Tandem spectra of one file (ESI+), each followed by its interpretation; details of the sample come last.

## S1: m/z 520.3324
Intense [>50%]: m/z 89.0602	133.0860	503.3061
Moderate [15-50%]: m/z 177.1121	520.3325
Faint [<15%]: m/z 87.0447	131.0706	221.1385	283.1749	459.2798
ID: [M+NH4]+ of C22H46O12. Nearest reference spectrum undecaethylene glycol, OCCOCCOCCOCCOCCOCCOCCOCCOCCOCCOCCO; the fit is partial, so an isomer is as likely. Retention 198 s.
Fragment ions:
- 87.0447: C4H7O2+
- 89.0602: C4H9O2+
- 131.0706: C6H11O3+
- 177.1121: C8H17O4+
- 221.1385: C10H21O5+
- 503.3061: C22H47O12+
- 520.3325: C22H50NO12+ precursor

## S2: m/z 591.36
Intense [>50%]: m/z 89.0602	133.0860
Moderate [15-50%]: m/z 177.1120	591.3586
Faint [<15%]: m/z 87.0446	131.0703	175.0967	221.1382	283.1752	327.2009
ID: HO-PEG13-OH, C26H54O14, [M+H]+, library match (level 2). SMILES OCCOCCOCCOCCOCCOCCOCCOCCOCCOCCOCCOCCOCCO. Retention 213 s.
Fragment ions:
- 87.0446: C4H7O2+
- 89.0602: C4H9O2+ (piece *CCOCCO)
- 131.0703: C6H11O3+
- 175.0967: C8H15O4+
- 177.1120: C8H17O4+ (piece *CCOCCOCCOCCO)
- 221.1382: C10H21O5+ (piece *CCOCCOCCOCCOCCO)
- 591.3586: C26H55O14+ precursor

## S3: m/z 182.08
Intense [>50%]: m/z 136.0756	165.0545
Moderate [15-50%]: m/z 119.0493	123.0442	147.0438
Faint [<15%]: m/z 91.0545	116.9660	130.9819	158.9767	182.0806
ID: Tyrosine, C9H11NO3, [M+H]+, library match (level 2). SMILES NC(Cc1ccc(O)cc1)C(=O)O. Compound class: Organic acids and derivatives > Carboxylic acids and derivatives. Retention 62 s.
Fragment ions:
- 91.0545: C7H7+
- 119.0493: C8H7O+
- 123.0442: C7H7O2+
- 136.0756: C8H10NO+
- 147.0438: C9H7O2+
- 165.0545: C9H9O3+
- 182.0806: C9H12NO3+ precursor

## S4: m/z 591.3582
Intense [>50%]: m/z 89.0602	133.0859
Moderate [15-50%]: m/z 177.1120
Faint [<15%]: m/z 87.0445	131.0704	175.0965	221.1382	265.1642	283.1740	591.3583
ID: HO-PEG13-OH, C26H54O14, [M+H]+, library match (level 2). SMILES OCCOCCOCCOCCOCCOCCOCCOCCOCCOCCOCCOCCOCCO. Retention 207 s.
Fragment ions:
- 87.0445: C4H7O2+
- 89.0602: C4H9O2+ (piece *CCOCCO)
- 131.0704: C6H11O3+
- 175.0965: C8H15O4+
- 177.1120: C8H17O4+ (piece *CCOCCOCCOCCO)
- 221.1382: C10H21O5+ (piece *CCOCCOCCOCCOCCO)
- 265.1642: C12H25O6+ (piece *CCOCCOCCOCCOCCOCCO)
- 591.3583: C26H55O14+ precursor

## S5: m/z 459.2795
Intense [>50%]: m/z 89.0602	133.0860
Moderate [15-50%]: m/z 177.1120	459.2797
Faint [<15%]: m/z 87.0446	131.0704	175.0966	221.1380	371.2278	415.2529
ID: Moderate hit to decaethylene glycol, OCCOCCOCCOCCOCCOCCOCCOCCOCCOCCO; C20H42O11 as [M+H]+. The formula is firmer than the structure. Retention 197 s.
Fragment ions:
- 87.0446: C4H7O2+
- 89.0602: C4H9O2+
- 131.0704: C6H11O3+
- 175.0966: C8H15O4+
- 177.1120: C8H17O4+
- 221.1380: C10H21O5+
- 371.2278: C16H35O9+
- 415.2529: C18H39O10+
- 459.2797: C20H43O11+ precursor

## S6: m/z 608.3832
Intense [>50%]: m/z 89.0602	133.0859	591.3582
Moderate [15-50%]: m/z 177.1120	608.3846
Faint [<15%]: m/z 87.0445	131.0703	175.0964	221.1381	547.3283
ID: Formula C26H54O14, ion [M+NH4]+. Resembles HO-PEG13-OH (OCCOCCOCCOCCOCCOCCOCCOCCOCCOCCOCCOCCOCCO) but not peak for peak; possibly an isomer. Retention 215 s.
Fragment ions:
- 87.0445: C4H7O2+
- 89.0602: C4H9O2+
- 177.1120: C8H17O4+
- 221.1381: C10H21O5+
- 608.3846: C26H58NO14+ precursor

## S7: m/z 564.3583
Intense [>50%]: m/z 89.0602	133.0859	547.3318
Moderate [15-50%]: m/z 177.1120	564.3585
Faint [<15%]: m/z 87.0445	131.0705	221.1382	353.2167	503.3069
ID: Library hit: dodecaethylene glycol; C24H50O13; [M+NH4]+; C(COCCOCCOCCOCCOCCO)OCCOCCOCCOCCOCCOCCO. Belongs to Organooxygen compounds. Retention 205 s.
Fragment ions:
- 87.0445: C4H7O2+
- 89.0602: C4H9O2+ (piece *CCOCCO)
- 131.0705: C6H11O3+
- 177.1120: C8H17O4+ (piece *CCOCCOCCOCCO)
- 221.1382: C10H21O5+ (piece *CCOCCOCCOCCOCCO)
- 503.3069: C22H47O12+ (piece *OCCOCCOCCOCCOCCOCCOCCOCCOCCOCCOCCO)
- 547.3318: C24H51O13+
- 564.3585: C24H54NO13+ precursor

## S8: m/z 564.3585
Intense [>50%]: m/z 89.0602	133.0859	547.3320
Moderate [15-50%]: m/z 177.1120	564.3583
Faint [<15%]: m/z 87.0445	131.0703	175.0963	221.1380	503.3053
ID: [M+NH4]+, C24H50O13, OCCOCCOCCOCCOCCOCCOCCOCCOCCOCCOCCOCCO, dodecaethylene glycol [level 2]. Retention 199 s.
Fragment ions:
- 87.0445: C4H7O2+
- 89.0602: C4H9O2+ (piece *CCOCCO)
- 131.0703: C6H11O3+
- 175.0963: C8H15O4+
- 177.1120: C8H17O4+ (piece *CCOCCOCCOCCO)
- 221.1380: C10H21O5+ (piece *CCOCCOCCOCCOCCO)
- 503.3053: C22H47O12+ (piece *OCCOCCOCCOCCOCCOCCOCCOCCOCCOCCOCCO)
- 547.3320: C24H51O13+
- 564.3583: C24H54NO13+ precursor

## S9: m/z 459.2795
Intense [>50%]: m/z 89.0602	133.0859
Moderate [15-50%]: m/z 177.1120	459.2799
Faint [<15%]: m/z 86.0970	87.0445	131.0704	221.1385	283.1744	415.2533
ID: Tentative: decaethylene glycol (C20H42O11, [M+H]+), OCCOCCOCCOCCOCCOCCOCCOCCOCCOCCO, or a close isomer. Retention 216 s.
Fragment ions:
- 87.0445: C4H7O2+
- 89.0602: C4H9O2+
- 131.0704: C6H11O3+
- 177.1120: C8H17O4+
- 221.1385: C10H21O5+
- 283.1744: C12H27O7+
- 415.2533: C18H39O10+
- 459.2799: C20H43O11+ precursor

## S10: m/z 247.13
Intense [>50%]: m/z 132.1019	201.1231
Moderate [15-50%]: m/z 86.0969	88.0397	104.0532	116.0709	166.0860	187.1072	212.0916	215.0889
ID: [M+H]+ of C10H18N2O5. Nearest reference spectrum aspartylleucine, CC(C)CC(NC(=O)C(N)CC(=O)O)C(=O)O; the fit is partial, so an isomer is as likely. Retention 82 s.
Fragment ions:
- 86.0969: C5H12N+
- 88.0397: C3H6NO2+
- 116.0709: C5H10NO2+
- 132.1019: C6H14NO2+
- 166.0860: C9H12NO2+
- 187.1072: C8H15N2O3+
- 201.1231: C9H17N2O3+
- 212.0916: C10H14NO4+

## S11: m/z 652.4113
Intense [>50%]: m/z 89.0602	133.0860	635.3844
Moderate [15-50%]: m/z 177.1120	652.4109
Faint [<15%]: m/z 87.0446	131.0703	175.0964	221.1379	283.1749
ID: Formula C28H58O15, ion [M+NH4]+. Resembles HO-PEG14-OH (OCCOCCOCCOCCOCCOCCOCCOCCOCCOCCOCCOCCOCCOCCO) but not peak for peak; possibly an isomer. Retention 216 s.
Fragment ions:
- 87.0446: C4H7O2+
- 89.0602: C4H9O2+
- 131.0703: C6H11O3+
- 175.0964: C8H15O4+
- 177.1120: C8H17O4+
- 221.1379: C10H21O5+
- 652.4109: C28H62NO15+ precursor

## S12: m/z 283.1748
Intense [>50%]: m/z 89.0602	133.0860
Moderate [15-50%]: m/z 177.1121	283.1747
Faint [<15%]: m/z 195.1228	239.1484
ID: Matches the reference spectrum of Hexaethylene glycol. Formula C12H26O7, ion [M+H]+, structure OCCOCCOCCOCCOCCOCCO. Retention 153 s.
Fragment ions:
- 89.0602: C4H9O2+ (piece *CCOCCO)
- 177.1121: C8H17O4+ (piece *CCOCCOCCOCCO)
- 195.1228: C8H19O5+ (piece *OCCOCCOCCOCCO)
- 239.1484: C10H23O6+
- 283.1747: C12H27O7+ precursor

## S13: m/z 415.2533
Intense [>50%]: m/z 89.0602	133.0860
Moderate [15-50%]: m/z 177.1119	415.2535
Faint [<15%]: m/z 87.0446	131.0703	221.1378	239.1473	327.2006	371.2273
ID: Neutral formula C18H38O10 ([M+H]+); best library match Nonaethylene glycol, SMILES C(O)COCCOCCOCCOCCOCCOCCOCCOCCO. Compound class: Organic oxygen compounds > Organooxygen compounds. Retention 195 s.
Fragment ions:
- 87.0446: C4H7O2+
- 89.0602: C4H9O2+ (piece *CCOCCO)
- 131.0703: C6H11O3+
- 177.1119: C8H17O4+ (piece *CCOCCOCCOCCO)
- 221.1378: C10H21O5+ (piece *CCOCCOCCOCCOCCO)
- 327.2006: C14H31O8+ (piece *OCCOCCOCCOCCOCCOCCOCCO)
- 371.2273: C16H35O9+
- 415.2535: C18H39O10+ precursor

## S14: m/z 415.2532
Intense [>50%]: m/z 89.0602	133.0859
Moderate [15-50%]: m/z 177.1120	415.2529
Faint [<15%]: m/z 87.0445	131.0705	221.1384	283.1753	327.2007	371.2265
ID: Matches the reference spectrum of Nonaethylene glycol. Formula C18H38O10, ion [M+H]+, structure OCCOCCOCCOCCOCCOCCOCCOCCOCCO. Belongs to Organic oxygen compounds > Organooxygen compounds. Retention 189 s.
Fragment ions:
- 87.0445: C4H7O2+
- 89.0602: C4H9O2+ (piece *CCOCCO)
- 131.0705: C6H11O3+
- 177.1120: C8H17O4+ (piece *CCOCCOCCOCCO)
- 221.1384: C10H21O5+ (piece *CCOCCOCCOCCOCCO)
- 283.1753: C12H27O7+ (piece *OCCOCCOCCOCCOCCOCCO)
- 327.2007: C14H31O8+ (piece *OCCOCCOCCOCCOCCOCCOCCO)
- 371.2265: C16H35O9+
- 415.2529: C18H39O10+ precursor

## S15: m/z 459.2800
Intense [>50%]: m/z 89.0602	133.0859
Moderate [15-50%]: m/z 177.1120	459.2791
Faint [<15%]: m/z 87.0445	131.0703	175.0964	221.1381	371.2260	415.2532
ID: C20H42O11, [M+H]+: decaethylene glycol or an isomer (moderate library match). OCCOCCOCCOCCOCCOCCOCCOCCOCCOCCO. Class: Organic oxygen compounds > Organooxygen compounds. Retention 204 s.
Fragment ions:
- 87.0445: C4H7O2+
- 89.0602: C4H9O2+
- 131.0703: C6H11O3+
- 175.0964: C8H15O4+
- 177.1120: C8H17O4+
- 221.1381: C10H21O5+
- 371.2260: C16H35O9+
- 415.2532: C18H39O10+
- 459.2791: C20H43O11+ precursor

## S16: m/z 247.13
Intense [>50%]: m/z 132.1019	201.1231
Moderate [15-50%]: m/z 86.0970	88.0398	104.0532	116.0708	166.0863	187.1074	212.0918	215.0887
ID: Tentative: aspartylleucine (C10H18N2O5, [M+H]+), CC(C)CC(NC(=O)C(N)CC(=O)O)C(=O)O, or a close isomer. Retention 76 s.
Fragment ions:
- 86.0970: C5H12N+
- 88.0398: C3H6NO2+
- 116.0708: C5H10NO2+
- 132.1019: C6H14NO2+
- 166.0863: C9H12NO2+
- 187.1074: C8H15N2O3+
- 201.1231: C9H17N2O3+
- 212.0918: C10H14NO4+

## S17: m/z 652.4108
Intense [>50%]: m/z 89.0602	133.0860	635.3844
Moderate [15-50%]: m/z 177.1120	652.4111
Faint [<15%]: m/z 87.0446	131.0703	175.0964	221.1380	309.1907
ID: C28H58O15, [M+NH4]+: HO-PEG14-OH or an isomer (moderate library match). OCCOCCOCCOCCOCCOCCOCCOCCOCCOCCOCCOCCOCCOCCO. Retention 210 s.
Fragment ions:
- 87.0446: C4H7O2+
- 89.0602: C4H9O2+
- 131.0703: C6H11O3+
- 175.0964: C8H15O4+
- 177.1120: C8H17O4+
- 221.1380: C10H21O5+
- 652.4111: C28H62NO15+ precursor

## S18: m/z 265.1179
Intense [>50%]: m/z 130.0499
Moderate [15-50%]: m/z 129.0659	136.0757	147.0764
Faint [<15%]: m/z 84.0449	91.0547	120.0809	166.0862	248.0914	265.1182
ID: Phenylacetylglutamine, C13H16N2O4, [M+H]+, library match (level 2). SMILES NC(=O)CCC(NC(=O)Cc1ccccc1)C(=O)O. Retention 161 s.
Fragment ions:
- 84.0449: C4H6NO+
- 91.0547: C7H7+ benzyl/tropylium
- 129.0659: C5H9N2O2+
- 130.0499: C5H8NO3+ (piece *C(CCC(N)=O)C(=O)O)
- 136.0757: C8H10NO+ (piece *NC(=O)Cc1ccccc1)
- 147.0764: C5H11N2O3+ (piece *NC(CCC(N)=O)C(=O)O)
- 248.0914: C13H14NO4+
- 265.1182: C13H17N2O4+ precursor

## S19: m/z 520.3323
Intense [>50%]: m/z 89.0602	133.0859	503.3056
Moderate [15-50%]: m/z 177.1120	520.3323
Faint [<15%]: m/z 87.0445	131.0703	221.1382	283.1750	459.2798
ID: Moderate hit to undecaethylene glycol, OCCOCCOCCOCCOCCOCCOCCOCCOCCOCCOCCO; C22H46O12 as [M+NH4]+. The formula is firmer than the structure. Retention 204 s.
Fragment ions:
- 87.0445: C4H7O2+
- 89.0602: C4H9O2+
- 131.0703: C6H11O3+
- 177.1120: C8H17O4+
- 221.1382: C10H21O5+
- 503.3056: C22H47O12+
- 520.3323: C22H50NO12+ precursor

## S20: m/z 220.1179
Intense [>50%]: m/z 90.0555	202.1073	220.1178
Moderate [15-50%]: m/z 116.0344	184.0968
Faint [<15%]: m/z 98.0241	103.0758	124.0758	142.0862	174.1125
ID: Neutral formula C9H17NO5 ([M+H]+); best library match pantothenic acid, SMILES CC(C)(CO)C(O)C(=O)NCCC(=O)O. Belongs to Organooxygen compounds. Retention 72 s.
Fragment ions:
- 90.0555: C3H8NO2+
- 98.0241: C4H4NO2+
- 103.0758: C5H11O2+ (piece *C(O)C(C)(C)CO)
- 116.0344: C4H6NO3+ (piece *C(=O)NCCC(=O)O)
- 124.0758: C7H10NO+
- 142.0862: C7H12NO2+
- 174.1125: C8H16NO3+
- 184.0968: C9H14NO3+
- 202.1073: C9H16NO4+
- 220.1178: C9H18NO5+ precursor

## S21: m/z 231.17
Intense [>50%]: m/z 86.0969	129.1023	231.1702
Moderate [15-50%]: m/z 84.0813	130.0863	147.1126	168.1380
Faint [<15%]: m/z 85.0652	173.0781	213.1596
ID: [M+H]+ of C11H22N2O3. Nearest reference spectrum Lys-C5:0, CCCCC(=O)NC(CCCCN)C(=O)O; the fit is partial, so an isomer is as likely. Retention 76 s.
Fragment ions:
- 84.0813: C5H10N+
- 85.0652: C5H9O+
- 86.0969: C5H12N+
- 129.1023: C6H13N2O+
- 130.0863: C6H12NO2+
- 147.1126: C6H15N2O2+
- 168.1380: C10H18NO+
- 213.1596: C11H21N2O2+
- 231.1702: C11H23N2O3+ precursor

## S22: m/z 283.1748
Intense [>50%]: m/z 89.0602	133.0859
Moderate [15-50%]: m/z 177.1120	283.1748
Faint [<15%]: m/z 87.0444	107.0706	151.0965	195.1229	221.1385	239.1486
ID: C12H26O7, seen as [M+H]+. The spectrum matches Hexaethylene glycol, OCCOCCOCCOCCOCCOCCO (MSI level 2). Compound class: Organooxygen compounds. Retention 147 s.
Fragment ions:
- 87.0444: C4H7O2+
- 89.0602: C4H9O2+ (piece *CCOCCO)
- 151.0965: C6H15O4+ (piece *OCCOCCOCCO)
- 177.1120: C8H17O4+ (piece *CCOCCOCCOCCO)
- 195.1229: C8H19O5+ (piece *OCCOCCOCCOCCO)
- 239.1486: C10H23O6+
- 283.1748: C12H27O7+ precursor

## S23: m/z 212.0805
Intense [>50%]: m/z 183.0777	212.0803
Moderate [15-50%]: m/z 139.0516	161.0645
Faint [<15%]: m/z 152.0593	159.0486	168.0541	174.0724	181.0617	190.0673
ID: No annotation. Retention 178 s.

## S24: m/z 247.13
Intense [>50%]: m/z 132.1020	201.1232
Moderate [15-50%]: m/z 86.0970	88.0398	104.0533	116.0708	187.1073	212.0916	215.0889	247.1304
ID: Tentative: aspartylleucine (C10H18N2O5, [M+H]+), CC(C)CC(NC(=O)C(N)CC(=O)O)C(=O)O, or a close isomer. Belongs to Carboxylic acids and derivatives. Retention 70 s.
Fragment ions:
- 86.0970: C5H12N+
- 88.0398: C3H6NO2+
- 116.0708: C5H10NO2+
- 132.1020: C6H14NO2+
- 187.1073: C8H15N2O3+
- 201.1232: C9H17N2O3+
- 212.0916: C10H14NO4+
- 247.1304: C10H19N2O5+ precursor

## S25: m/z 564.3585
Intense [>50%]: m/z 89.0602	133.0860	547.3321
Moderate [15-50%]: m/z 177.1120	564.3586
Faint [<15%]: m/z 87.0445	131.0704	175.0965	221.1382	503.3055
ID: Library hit: dodecaethylene glycol; C24H50O13; [M+NH4]+; OCCOCCOCCOCCOCCOCCOCCOCCOCCOCCOCCOCCO. Retention 211 s.
Fragment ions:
- 87.0445: C4H7O2+
- 89.0602: C4H9O2+ (piece *CCOCCO)
- 131.0704: C6H11O3+
- 175.0965: C8H15O4+
- 177.1120: C8H17O4+ (piece *CCOCCOCCOCCO)
- 221.1382: C10H21O5+ (piece *CCOCCOCCOCCOCCO)
- 503.3055: C22H47O12+ (piece *OCCOCCOCCOCCOCCOCCOCCOCCOCCOCCOCCO)
- 547.3321: C24H51O13+
- 564.3586: C24H54NO13+ precursor

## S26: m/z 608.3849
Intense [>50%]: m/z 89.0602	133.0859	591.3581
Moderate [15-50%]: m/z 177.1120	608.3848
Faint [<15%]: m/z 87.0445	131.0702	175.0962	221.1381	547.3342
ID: C26H54O14, [M+NH4]+: HO-PEG13-OH or an isomer (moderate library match). OCCOCCOCCOCCOCCOCCOCCOCCOCCOCCOCCOCCOCCO. Retention 209 s.
Fragment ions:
- 87.0445: C4H7O2+
- 89.0602: C4H9O2+
- 177.1120: C8H17O4+
- 221.1381: C10H21O5+
- 608.3848: C26H58NO14+ precursor

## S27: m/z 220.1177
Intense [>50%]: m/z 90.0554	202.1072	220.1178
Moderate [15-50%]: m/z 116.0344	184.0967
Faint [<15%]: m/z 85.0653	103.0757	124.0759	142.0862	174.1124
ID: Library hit: pantothenic acid; C9H17NO5; [M+H]+; CC(C)(CO)C(O)C(=O)NCCC(=O)O. Compound class: Organic oxygen compounds / Organooxygen compounds. Retention 66 s.
Fragment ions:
- 85.0653: C5H9O+
- 90.0554: C3H8NO2+
- 103.0757: C5H11O2+ (piece *C(O)C(C)(C)CO)
- 116.0344: C4H6NO3+ (piece *C(=O)NCCC(=O)O)
- 124.0759: C7H10NO+
- 142.0862: C7H12NO2+
- 174.1124: C8H16NO3+
- 184.0967: C9H14NO3+
- 202.1072: C9H16NO4+
- 220.1178: C9H18NO5+ precursor

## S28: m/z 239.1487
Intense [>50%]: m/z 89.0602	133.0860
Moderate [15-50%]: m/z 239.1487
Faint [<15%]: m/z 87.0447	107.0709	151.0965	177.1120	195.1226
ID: Not annotated. Retention 85 s.

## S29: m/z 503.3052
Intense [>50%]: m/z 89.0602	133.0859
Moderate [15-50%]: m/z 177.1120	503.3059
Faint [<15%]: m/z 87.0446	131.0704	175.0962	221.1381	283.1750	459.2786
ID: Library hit: undecaethylene glycol; C22H46O12; [M+H]+; C(COCCOCCO)OCCOCCOCCOCCOCCOCCOCCOCCO. Retention 203 s.
Fragment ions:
- 87.0446: C4H7O2+
- 89.0602: C4H9O2+ (piece *CCOCCO)
- 131.0704: C6H11O3+
- 175.0962: C8H15O4+
- 177.1120: C8H17O4+ (piece *CCOCCOCCOCCO)
- 221.1381: C10H21O5+ (piece *CCOCCOCCOCCOCCO)
- 283.1750: C12H27O7+ (piece *OCCOCCOCCOCCOCCOCCO)
- 503.3059: C22H47O12+ precursor

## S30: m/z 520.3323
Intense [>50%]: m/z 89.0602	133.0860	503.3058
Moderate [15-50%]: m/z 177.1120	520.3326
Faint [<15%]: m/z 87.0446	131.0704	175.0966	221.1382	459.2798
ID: Tentative: undecaethylene glycol (C22H46O12, [M+NH4]+), OCCOCCOCCOCCOCCOCCOCCOCCOCCOCCOCCO, or a close isomer. (Organic oxygen compounds > Organooxygen compounds). Retention 209 s.
Fragment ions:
- 87.0446: C4H7O2+
- 89.0602: C4H9O2+
- 131.0704: C6H11O3+
- 175.0966: C8H15O4+
- 177.1120: C8H17O4+
- 221.1382: C10H21O5+
- 503.3058: C22H47O12+
- 520.3326: C22H50NO12+ precursor

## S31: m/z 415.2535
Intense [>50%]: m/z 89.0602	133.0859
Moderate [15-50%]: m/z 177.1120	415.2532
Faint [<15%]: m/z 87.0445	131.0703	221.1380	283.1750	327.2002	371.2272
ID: Level 2: Nonaethylene glycol | C18H38O10 | [M+H]+ | OCCOCCOCCOCCOCCOCCOCCOCCOCCO. (Organic oxygen compounds > Organooxygen compounds). Retention 200 s.
Fragment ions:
- 87.0445: C4H7O2+
- 89.0602: C4H9O2+ (piece *CCOCCO)
- 131.0703: C6H11O3+
- 177.1120: C8H17O4+ (piece *CCOCCOCCOCCO)
- 221.1380: C10H21O5+ (piece *CCOCCOCCOCCOCCO)
- 283.1750: C12H27O7+ (piece *OCCOCCOCCOCCOCCOCCO)
- 327.2002: C14H31O8+ (piece *OCCOCCOCCOCCOCCOCCOCCO)
- 371.2272: C16H35O9+
- 415.2532: C18H39O10+ precursor

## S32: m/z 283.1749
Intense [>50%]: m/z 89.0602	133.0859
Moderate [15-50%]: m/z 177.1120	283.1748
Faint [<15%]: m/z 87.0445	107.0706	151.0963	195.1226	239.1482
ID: Level 2: Hexaethylene glycol | C12H26O7 | [M+H]+ | OCCOCCOCCOCCOCCOCCO. Belongs to Organooxygen compounds. Retention 159 s.
Fragment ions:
- 87.0445: C4H7O2+
- 89.0602: C4H9O2+ (piece *CCOCCO)
- 151.0963: C6H15O4+ (piece *OCCOCCOCCO)
- 177.1120: C8H17O4+ (piece *CCOCCOCCOCCO)
- 195.1226: C8H19O5+ (piece *OCCOCCOCCOCCO)
- 239.1482: C10H23O6+
- 283.1748: C12H27O7+ precursor

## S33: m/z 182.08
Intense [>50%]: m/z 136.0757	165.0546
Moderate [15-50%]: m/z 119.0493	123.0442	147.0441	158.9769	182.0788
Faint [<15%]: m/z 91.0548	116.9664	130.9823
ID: Level 2: Tyrosine | C9H11NO3 | [M+H]+ | c1cc(O)ccc1CC(N)C(=O)O. Retention 69 s.
Fragment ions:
- 91.0548: C7H7+
- 119.0493: C8H7O+
- 123.0442: C7H7O2+
- 136.0757: C8H10NO+
- 147.0441: C9H7O2+
- 165.0546: C9H9O3+

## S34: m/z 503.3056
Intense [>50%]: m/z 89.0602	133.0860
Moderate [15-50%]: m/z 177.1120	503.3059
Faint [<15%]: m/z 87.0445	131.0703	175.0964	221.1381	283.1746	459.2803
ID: C22H46O12, seen as [M+H]+. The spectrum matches undecaethylene glycol, OCCOCCOCCOCCOCCOCCOCCOCCOCCOCCOCCO (MSI level 2). (Organooxygen compounds) May be an in-source fragment of S30. Retention 208 s.
Fragment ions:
- 87.0445: C4H7O2+
- 89.0602: C4H9O2+ (piece *CCOCCO)
- 131.0703: C6H11O3+
- 175.0964: C8H15O4+
- 177.1120: C8H17O4+ (piece *CCOCCOCCOCCO)
- 221.1381: C10H21O5+ (piece *CCOCCOCCOCCOCCO)
- 283.1746: C12H27O7+ (piece *OCCOCCOCCOCCOCCOCCO)
- 459.2803: C20H43O11+
- 503.3059: C22H47O12+ precursor

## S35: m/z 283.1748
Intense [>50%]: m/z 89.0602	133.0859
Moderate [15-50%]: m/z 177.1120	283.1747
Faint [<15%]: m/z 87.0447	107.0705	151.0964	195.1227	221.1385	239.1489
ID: Hexaethylene glycol, C12H26O7, [M+H]+, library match (level 2). SMILES OCCOCCOCCOCCOCCOCCO. Retention 141 s.
Fragment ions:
- 87.0447: C4H7O2+
- 89.0602: C4H9O2+ (piece *CCOCCO)
- 151.0964: C6H15O4+ (piece *OCCOCCOCCO)
- 177.1120: C8H17O4+ (piece *CCOCCOCCOCCO)
- 195.1227: C8H19O5+ (piece *OCCOCCOCCOCCO)
- 239.1489: C10H23O6+
- 283.1747: C12H27O7+ precursor

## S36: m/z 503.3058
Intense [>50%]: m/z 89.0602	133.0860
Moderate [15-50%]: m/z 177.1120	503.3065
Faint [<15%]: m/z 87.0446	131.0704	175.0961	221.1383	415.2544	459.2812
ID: C22H46O12, seen as [M+H]+. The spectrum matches undecaethylene glycol, OCCOCCOCCOCCOCCOCCOCCOCCOCCOCCOCCO (MSI level 2). Retention 197 s.
Fragment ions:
- 87.0446: C4H7O2+
- 89.0602: C4H9O2+ (piece *CCOCCO)
- 131.0704: C6H11O3+
- 175.0961: C8H15O4+
- 177.1120: C8H17O4+ (piece *CCOCCOCCOCCO)
- 221.1383: C10H21O5+ (piece *CCOCCOCCOCCOCCO)
- 459.2812: C20H43O11+
- 503.3065: C22H47O12+ precursor

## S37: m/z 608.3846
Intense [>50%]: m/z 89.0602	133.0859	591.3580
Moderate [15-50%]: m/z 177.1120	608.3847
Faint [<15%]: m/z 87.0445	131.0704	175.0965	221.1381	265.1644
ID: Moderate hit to HO-PEG13-OH, OCCOCCOCCOCCOCCOCCOCCOCCOCCOCCOCCOCCOCCO; C26H54O14 as [M+NH4]+. The formula is firmer than the structure. Retention 204 s.
Fragment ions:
- 87.0445: C4H7O2+
- 89.0602: C4H9O2+
- 177.1120: C8H17O4+
- 221.1381: C10H21O5+
- 265.1644: C12H25O6+
- 608.3847: C26H58NO14+ precursor

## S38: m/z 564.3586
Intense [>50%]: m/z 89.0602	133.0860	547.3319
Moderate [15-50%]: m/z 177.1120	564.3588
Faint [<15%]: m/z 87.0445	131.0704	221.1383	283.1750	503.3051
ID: Level 2: dodecaethylene glycol | C24H50O13 | [M+NH4]+ | OCCOCCOCCOCCOCCOCCOCCOCCOCCOCCOCCOCCO. Retention 217 s.
Fragment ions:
- 87.0445: C4H7O2+
- 89.0602: C4H9O2+ (piece *CCOCCO)
- 131.0704: C6H11O3+
- 177.1120: C8H17O4+ (piece *CCOCCOCCOCCO)
- 221.1383: C10H21O5+ (piece *CCOCCOCCOCCOCCO)
- 503.3051: C22H47O12+ (piece *OCCOCCOCCOCCOCCOCCOCCOCCOCCOCCOCCO)
- 547.3319: C24H51O13+
- 564.3588: C24H54NO13+ precursor

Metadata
Source: Homo sapiens
MS platform: Q Exactive
Method: Q Exactive
Material: feces
Dataset: AMG SeedGrant
